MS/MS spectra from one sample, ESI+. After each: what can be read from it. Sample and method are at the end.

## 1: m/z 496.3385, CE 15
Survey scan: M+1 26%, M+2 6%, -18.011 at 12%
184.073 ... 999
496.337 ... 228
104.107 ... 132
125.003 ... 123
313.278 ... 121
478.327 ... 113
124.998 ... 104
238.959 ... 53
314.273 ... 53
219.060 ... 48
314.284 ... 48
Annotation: Level 3: LPC 16:0 | C24H50NO7P | [M+H]+. Retention 584 s.
Peak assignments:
m/z 104.107 C5H14NO+
m/z 184.073 C5H15NO4P+
m/z 478.327 C24H49NO6P+ loss of H2O
m/z 496.337 precursor

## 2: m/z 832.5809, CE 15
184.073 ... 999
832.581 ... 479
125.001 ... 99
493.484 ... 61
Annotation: Ion C48H83NO8P+, likely [M+H]+ of C48H82NO8P; structure open. Class: Glycerophospholipids. Retention 789 s.
Peak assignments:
m/z 125.001 C2H6O4P+
m/z 184.073 C5H15NO4P+
m/z 832.581 precursor

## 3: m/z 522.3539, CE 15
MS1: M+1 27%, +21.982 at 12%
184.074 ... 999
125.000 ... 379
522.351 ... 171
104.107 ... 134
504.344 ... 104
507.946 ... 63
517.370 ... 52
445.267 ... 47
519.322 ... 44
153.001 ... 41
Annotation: Fragments are those of a lysophosphatidylcholine. Mass fits LPC 18:1, C26H52NO7P, as [M+H]+. Retention 591 s.
Peak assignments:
m/z 104.107 C5H14NO+
m/z 125.000 C2H6O4P+
m/z 504.344 C26H51NO6P+ loss of H2O
m/z 522.351 precursor

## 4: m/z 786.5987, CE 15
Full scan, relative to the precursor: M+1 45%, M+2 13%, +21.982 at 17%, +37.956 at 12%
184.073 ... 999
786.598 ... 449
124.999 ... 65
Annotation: Ion formula C44H85NO8P+; adduct and structure open. Retention 752 s.
Peak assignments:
m/z 124.999 C2H6O4P+
m/z 184.073 C5H15NO4P+
m/z 786.598 precursor

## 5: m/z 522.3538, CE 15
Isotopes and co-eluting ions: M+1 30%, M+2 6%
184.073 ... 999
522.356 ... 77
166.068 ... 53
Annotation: Ion formula C26H53NO7P+; adduct and structure open. Retention 577 s.
Peak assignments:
m/z 184.073 C5H15NO4P+
m/z 522.356 precursor

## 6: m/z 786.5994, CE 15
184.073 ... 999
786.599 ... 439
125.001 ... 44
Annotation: Ion formula C44H85NO8P+; adduct and structure open. Retention 732 s.
Peak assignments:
m/z 125.001 C2H6O4P+
m/z 184.073 C5H15NO4P+
m/z 786.599 precursor

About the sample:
MS platform: Waters SYNAPT G2-S
